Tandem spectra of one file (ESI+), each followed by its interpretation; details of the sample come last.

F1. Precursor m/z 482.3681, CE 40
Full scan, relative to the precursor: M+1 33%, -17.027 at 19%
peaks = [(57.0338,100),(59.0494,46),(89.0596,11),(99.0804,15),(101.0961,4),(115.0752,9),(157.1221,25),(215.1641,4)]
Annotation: Ion C24H52NO8+, likely [M+NH4]+ of C24H48O8; structure open. Class: Organooxygen compounds. Estimated probability 0.85. Elutes at 713 s.
Fragment ions: 57.0338 C3H5O+ | 59.0494 C3H7O+ | 89.0596 C4H9O2+ | 99.0804 C6H11O+ | 115.0752 C6H11O2+ | 157.1221 C9H17O2+ | 215.1641 C12H23O3+
Ranked candidates for C24H48O8 [M+NH4]+: 0.22 C=CCOCC(C)OCC(C)OCC(C)OCC(C)OCC(C)OCC(C)OCC(C)O (in silico) | 0.78 other

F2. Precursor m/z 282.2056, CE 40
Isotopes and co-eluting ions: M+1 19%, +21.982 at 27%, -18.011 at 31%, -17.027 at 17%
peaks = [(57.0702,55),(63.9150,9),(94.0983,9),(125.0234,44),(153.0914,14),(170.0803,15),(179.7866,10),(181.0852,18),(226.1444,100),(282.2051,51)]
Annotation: Ion C16H28NO3+, likely [M+H]+ of C16H27NO3; structure open. Estimated probability 0.94. Elutes at 716 s.
Fragment ions: 57.0702 C4H9+ | 125.0234 C6H5O3+ | 153.0914 C9H13O2+ | 170.0803 C8H12NO3+ | 181.0852 C10H13O3+ | 226.1444 C12H20NO3+ | 282.2051 C16H28NO3+ (precursor)

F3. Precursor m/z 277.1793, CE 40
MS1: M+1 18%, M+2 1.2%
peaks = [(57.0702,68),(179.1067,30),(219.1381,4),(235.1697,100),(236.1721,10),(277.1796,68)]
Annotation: Composition C17H25O3+; not identified further. Estimated probability 0.99. Elutes at 728 s.
Fragment ions: 57.0702 C4H9+ | 179.1067 C11H15O2+ | 235.1697 C15H23O2+ | 277.1796 C17H25O3+ (precursor)

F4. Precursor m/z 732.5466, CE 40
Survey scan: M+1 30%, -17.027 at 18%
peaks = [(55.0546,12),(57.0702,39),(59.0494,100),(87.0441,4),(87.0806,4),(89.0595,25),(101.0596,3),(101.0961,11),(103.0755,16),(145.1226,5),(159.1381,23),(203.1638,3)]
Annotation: Ion C36H78NO13+, likely [M+NH4]+ of C36H74O13; structure open. Class: Organooxygen compounds. Estimated probability 0.92. Elutes at 748 s.
Fragment ions: 55.0546 C4H7+ | 57.0702 C4H9+ | 59.0494 C3H7O+ | 87.0806 C5H11O+ | 89.0595 C4H9O2+ | 101.0961 C6H13O+ | 103.0755 C5H11O2+ | 145.1226 C8H17O2+ | 159.1381 C9H19O2+

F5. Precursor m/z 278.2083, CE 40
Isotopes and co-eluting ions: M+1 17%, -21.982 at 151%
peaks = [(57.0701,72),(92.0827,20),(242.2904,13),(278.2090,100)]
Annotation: Composition C15H29NNaO2+; not identified further. Another ion of the same compound would help confirm this. Estimated probability 0.98. Elutes at 751 s.
Fragment ions: 57.0701 C4H9+ | 278.2090 C15H29NNaO2+ (precursor)

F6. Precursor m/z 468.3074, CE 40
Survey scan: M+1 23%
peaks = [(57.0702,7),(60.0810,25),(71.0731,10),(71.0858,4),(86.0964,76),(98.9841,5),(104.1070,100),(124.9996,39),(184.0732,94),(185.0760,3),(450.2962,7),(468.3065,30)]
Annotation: Lipid: LPC 14:0 (C22H46NO7P, [M+H]+). Elutes at 754 s.
Fragment ions: 57.0702 C4H9+ | 60.0810 C3H10N+ | 71.0858 C5H11+ | 86.0964 C5H12N+ | 98.9841 H4O4P+ | 104.1070 C5H14NO+ | 124.9996 C2H6O4P+ | 184.0732 C5H15NO4P+ | 450.2962 C22H45NO6P+ | 468.3065 C22H47NO7P+ (precursor)

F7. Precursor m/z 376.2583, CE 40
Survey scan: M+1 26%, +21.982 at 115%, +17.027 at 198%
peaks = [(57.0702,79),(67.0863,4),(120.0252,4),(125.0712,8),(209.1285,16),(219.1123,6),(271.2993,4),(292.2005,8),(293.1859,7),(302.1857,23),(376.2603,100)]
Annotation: Composition C21H34N3O3+; not identified further. Estimated probability 0.97. Elutes at 754 s.
Fragment ions: 57.0702 C4H9+ | 125.0712 C6H9N2O+ | 209.1285 C11H17N2O2+ | 219.1123 C12H15N2O2+ | 293.1859 C16H25N2O3+ | 302.1857 C17H24N3O2+ | 376.2603 C21H34N3O3+ (precursor)

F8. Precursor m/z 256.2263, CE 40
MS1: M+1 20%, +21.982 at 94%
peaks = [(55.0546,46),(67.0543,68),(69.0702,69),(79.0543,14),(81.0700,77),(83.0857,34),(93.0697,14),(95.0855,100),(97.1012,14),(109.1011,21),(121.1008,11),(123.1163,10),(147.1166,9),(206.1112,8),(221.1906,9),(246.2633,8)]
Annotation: Ion C15H30NO2+, likely [M+NH4]+ of C15H26O2; structure open. Estimated probability 0.84. Elutes at 756 s.
Fragment ions: 55.0546 C4H7+ | 67.0543 C5H7+ | 69.0702 C5H9+ | 79.0543 C6H7+ | 81.0700 C6H9+ | 83.0857 C6H11+ | 93.0697 C7H9+ | 95.0855 C7H11+ | 97.1012 C7H13+ | 109.1011 C8H13+ | 121.1008 C9H13+ | 123.1163 C9H15+ | 221.1906 C15H25O+

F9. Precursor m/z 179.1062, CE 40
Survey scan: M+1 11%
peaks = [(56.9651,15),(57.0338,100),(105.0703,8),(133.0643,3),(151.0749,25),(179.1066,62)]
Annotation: Composition C11H15O2+; not identified further. Estimated probability 1.00. Elutes at 756 s.
Fragment ions: 57.0338 C3H5O+ | 105.0703 C8H9+ | 151.0749 C9H11O2+ | 179.1066 C11H15O2+ (precursor)

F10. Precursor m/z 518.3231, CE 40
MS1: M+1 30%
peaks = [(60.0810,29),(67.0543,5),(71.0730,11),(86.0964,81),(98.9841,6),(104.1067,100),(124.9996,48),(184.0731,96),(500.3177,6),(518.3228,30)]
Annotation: Lipid: LPC 18:3 (C26H48NO7P, [M+H]+). Elutes at 760 s.
Fragment ions: 60.0810 C3H10N+ | 67.0543 C5H7+ | 86.0964 C5H12N+ | 98.9841 H4O4P+ | 104.1067 C5H14NO+ | 124.9996 C2H6O4P+ | 184.0731 C5H15NO4P+ | 518.3228 C26H49NO7P+ (precursor)

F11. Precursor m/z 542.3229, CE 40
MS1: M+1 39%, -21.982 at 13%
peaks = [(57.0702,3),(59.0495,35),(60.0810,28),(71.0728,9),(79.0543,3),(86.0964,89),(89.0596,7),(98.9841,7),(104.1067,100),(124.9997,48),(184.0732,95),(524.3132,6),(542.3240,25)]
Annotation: lysophosphatidylcholine; LPC 20:5; C28H48NO7P; [M+H]+. Elutes at 761 s.
Fragment ions: 59.0495 C3H7O+ | 60.0810 C3H10N+ | 86.0964 C5H12N+ | 98.9841 H4O4P+ | 104.1067 C5H14NO+ | 124.9997 C2H6O4P+ | 184.0732 C5H15NO4P+ | 524.3132 C28H47NO6P+ | 542.3240 C28H49NO7P+ (precursor)

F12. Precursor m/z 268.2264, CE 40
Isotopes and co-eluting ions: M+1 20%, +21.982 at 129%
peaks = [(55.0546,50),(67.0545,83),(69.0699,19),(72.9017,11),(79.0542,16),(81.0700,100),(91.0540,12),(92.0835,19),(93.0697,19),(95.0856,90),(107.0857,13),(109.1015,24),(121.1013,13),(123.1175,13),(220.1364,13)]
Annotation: Composition C16H30NO2+; not identified further. Estimated probability 0.98. Elutes at 761 s.
Fragment ions: 55.0546 C4H7+ | 67.0545 C5H7+ | 69.0699 C5H9+ | 79.0542 C6H7+ | 81.0700 C6H9+ | 91.0540 C7H7+ | 93.0697 C7H9+ | 95.0856 C7H11+ | 107.0857 C8H11+ | 109.1015 C8H13+ | 121.1013 C9H13+ | 123.1175 C9H15+

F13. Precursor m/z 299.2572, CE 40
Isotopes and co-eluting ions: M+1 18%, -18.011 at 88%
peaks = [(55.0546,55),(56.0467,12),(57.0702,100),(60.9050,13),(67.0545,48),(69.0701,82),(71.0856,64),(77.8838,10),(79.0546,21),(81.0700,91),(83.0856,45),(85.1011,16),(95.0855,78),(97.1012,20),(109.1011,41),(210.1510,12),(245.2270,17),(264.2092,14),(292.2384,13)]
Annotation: Composition C18H35O3+; not identified further. Estimated probability 1.00. Elutes at 767 s.
Fragment ions: 55.0546 C4H7+ | 57.0702 C4H9+ | 67.0545 C5H7+ | 69.0701 C5H9+ | 71.0856 C5H11+ | 79.0546 C6H7+ | 81.0700 C6H9+ | 83.0856 C6H11+ | 85.1011 C6H13+ | 95.0855 C7H11+ | 97.1012 C7H13+ | 109.1011 C8H13+ | 245.2270 C18H29+

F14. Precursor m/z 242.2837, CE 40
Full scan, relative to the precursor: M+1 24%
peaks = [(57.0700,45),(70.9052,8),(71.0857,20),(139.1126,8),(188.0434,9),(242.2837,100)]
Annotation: Composition C16H36N+; not identified further. Estimated probability 1.00. Elutes at 782 s.
Fragment ions: 57.0700 C4H9+ | 71.0857 C5H11+ | 242.2837 C16H36N+ (precursor)

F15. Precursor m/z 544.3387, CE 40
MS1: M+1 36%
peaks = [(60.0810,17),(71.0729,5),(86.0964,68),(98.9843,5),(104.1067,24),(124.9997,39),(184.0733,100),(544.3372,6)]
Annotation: LPC 20:4, C28H50NO7P, [M+H]+; lysophosphatidylcholine by its class-specific fragments. Elutes at 782 s.
Fragment ions: 60.0810 C3H10N+ | 86.0964 C5H12N+ | 98.9843 H4O4P+ | 104.1067 C5H14NO+ | 124.9997 C2H6O4P+ | 184.0733 C5H15NO4P+ | 544.3372 C28H51NO7P+ (precursor)

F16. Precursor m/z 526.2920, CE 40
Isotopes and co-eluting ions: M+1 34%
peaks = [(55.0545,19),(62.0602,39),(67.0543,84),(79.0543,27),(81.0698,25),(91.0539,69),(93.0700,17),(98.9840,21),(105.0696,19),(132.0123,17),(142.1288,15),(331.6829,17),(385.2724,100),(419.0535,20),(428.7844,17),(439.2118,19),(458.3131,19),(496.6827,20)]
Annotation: lysophosphatidylethanolamine; LPE 22:6; C27H44NO7P; [M+H]+. The chain is known only by its carbons and double bonds. Elutes at 783 s.
Fragment ions: 55.0545 C4H7+ | 62.0602 C2H8NO+ | 67.0543 C5H7+ | 79.0543 C6H7+ | 81.0698 C6H9+ | 91.0539 C7H7+ | 93.0700 C7H9+ | 98.9840 H4O4P+ | 105.0696 C8H9+ | 385.2724 C25H37O3+ | 439.2118 C22H34NO6P+•

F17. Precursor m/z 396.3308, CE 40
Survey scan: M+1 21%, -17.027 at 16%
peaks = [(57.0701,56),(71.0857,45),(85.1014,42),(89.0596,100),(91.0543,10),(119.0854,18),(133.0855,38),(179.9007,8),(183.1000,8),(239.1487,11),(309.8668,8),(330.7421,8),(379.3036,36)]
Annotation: Ion C20H46NO6+, likely [M+NH4]+ of C20H42O6; structure open. Estimated probability 0.95. Elutes at 786 s.
Fragment ions: 57.0701 C4H9+ | 71.0857 C5H11+ | 85.1014 C6H13+ | 89.0596 C4H9O2+ | 91.0543 C7H7+ | 119.0854 C9H11+ | 133.0855 C6H13O3+ | 239.1487 C10H23O6+
Ranked candidates for C20H42O6 [M+NH4]+: 0.52 2-[2-[2-[2-(2-decoxyethoxy)ethoxy]ethoxy]ethoxy]ethanol, CCCCCCCCCCOCCOCCOCCOCCOCCO | 0.06 CCCCC(C)CCCCOCCOCCOCCOCCOCCO | 0.05 CCCCCCC(C)CCOCCOCCOCCOCCOCCO | 0.04 CC(C)CCCCCCCOCCOCCOCCOCCOCCO | 0.04 CCCCCC(C)CCCOCCOCCOCCOCCOCCO | 0.29 other

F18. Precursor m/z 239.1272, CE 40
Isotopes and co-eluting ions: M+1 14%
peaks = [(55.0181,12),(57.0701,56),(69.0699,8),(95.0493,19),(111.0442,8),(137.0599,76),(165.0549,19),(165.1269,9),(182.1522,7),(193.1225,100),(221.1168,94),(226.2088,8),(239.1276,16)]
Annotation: Composition C13H19O4+; not identified further. Estimated probability 1.00. Elutes at 789 s.
Fragment ions: 55.0181 C3H3O+ | 57.0701 C4H9+ | 69.0699 C5H9+ | 95.0493 C6H7O+ | 111.0442 C6H7O2+ | 137.0599 C8H9O2+ | 165.0549 C9H9O3+ | 165.1269 C11H17O+ | 193.1225 C12H17O2+ | 221.1168 C13H17O3+ | 239.1276 C13H19O4+ (precursor)

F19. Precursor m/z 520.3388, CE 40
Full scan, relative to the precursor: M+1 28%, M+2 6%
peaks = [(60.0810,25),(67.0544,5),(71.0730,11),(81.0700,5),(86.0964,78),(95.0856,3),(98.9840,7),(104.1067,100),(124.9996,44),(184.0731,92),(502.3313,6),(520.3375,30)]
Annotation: Lipid: LPC 18:2 (C26H50NO7P, [M+H]+). Elutes at 789 s.
Fragment ions: 60.0810 C3H10N+ | 67.0544 C5H7+ | 81.0700 C6H9+ | 86.0964 C5H12N+ | 98.9840 H4O4P+ | 104.1067 C5H14NO+ | 124.9996 C2H6O4P+ | 184.0731 C5H15NO4P+ | 520.3375 C26H51NO7P+ (precursor)

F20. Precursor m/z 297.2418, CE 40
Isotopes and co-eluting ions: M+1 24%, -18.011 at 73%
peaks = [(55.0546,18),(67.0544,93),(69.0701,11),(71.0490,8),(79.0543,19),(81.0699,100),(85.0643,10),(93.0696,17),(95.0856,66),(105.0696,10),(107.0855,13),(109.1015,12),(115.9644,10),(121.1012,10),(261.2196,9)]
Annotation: Composition C18H33O3+; not identified further. Estimated probability 1.00. Elutes at 792 s.
Fragment ions: 55.0546 C4H7+ | 67.0544 C5H7+ | 69.0701 C5H9+ | 71.0490 C4H7O+ | 79.0543 C6H7+ | 81.0699 C6H9+ | 85.0643 C5H9O+ | 93.0696 C7H9+ | 95.0856 C7H11+ | 105.0696 C8H9+ | 107.0855 C8H11+ | 109.1015 C8H13+ | 121.1012 C9H13+

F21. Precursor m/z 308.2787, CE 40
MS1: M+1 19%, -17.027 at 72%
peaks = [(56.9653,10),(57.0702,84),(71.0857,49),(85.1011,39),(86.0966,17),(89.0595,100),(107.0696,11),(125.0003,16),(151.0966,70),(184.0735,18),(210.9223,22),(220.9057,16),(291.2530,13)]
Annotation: Ion C16H38NO4+, likely [M+NH4]+ of C16H34O4; structure open. Estimated probability 0.93. Elutes at 792 s.
Fragment ions: 57.0702 C4H9+ | 71.0857 C5H11+ | 85.1011 C6H13+ | 107.0696 C4H11O3+ | 151.0966 C6H15O4+ | 291.2530 C16H35O4+
Ranked candidates for C16H34O4 [M+NH4]+: 0.49 2-[2-(2-decoxyethoxy)ethoxy]ethanol, CCCCCCCCCCOCCOCCOCCO | 0.14 2-[2-[2-(8-methylnonoxy)ethoxy]ethoxy]ethanol, CC(C)CCCCCCCOCCOCCOCCO | 0.06 2-[2-[2-(3-methylnonoxy)ethoxy]ethoxy]ethanol, CCCCCCC(C)CCOCCOCCOCCO | 0.04 2-[2-[2-(7-methylnonoxy)ethoxy]ethoxy]ethanol, CCC(C)CCCCCCOCCOCCOCCO | 0.27 other

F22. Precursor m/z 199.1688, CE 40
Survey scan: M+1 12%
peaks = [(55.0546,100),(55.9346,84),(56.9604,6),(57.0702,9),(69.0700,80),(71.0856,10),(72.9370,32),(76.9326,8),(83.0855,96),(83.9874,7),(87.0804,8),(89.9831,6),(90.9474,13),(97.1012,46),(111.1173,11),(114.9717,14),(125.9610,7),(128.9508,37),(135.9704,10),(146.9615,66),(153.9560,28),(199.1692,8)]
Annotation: Composition C12H23O2+; not identified further. Estimated probability 0.99. Elutes at 792 s.
Fragment ions: 55.0546 C4H7+ | 57.0702 C4H9+ | 69.0700 C5H9+ | 71.0856 C5H11+ | 83.0855 C6H11+ | 87.0804 C5H11O+ | 97.1012 C7H13+ | 111.1173 C8H15+ | 199.1692 C12H23O2+ (precursor)
Ranked candidates for C12H22O2 [M+H]+: 0.21 Citronellyl acetate, CC(=O)OCCC(C)CCC=C(C)C | 0.12 3Z-Decenyl acetate, CCCCCCC=CCCOC(C)=O | 0.03 Citronellyloxyacetaldehyde, CC(C)=CCCC(C)CCOCC=O | 0.64 other

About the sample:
Species: Canis lupus familiaris
Mass spectrometer: Thermo Q Exactive Orbitrap
Run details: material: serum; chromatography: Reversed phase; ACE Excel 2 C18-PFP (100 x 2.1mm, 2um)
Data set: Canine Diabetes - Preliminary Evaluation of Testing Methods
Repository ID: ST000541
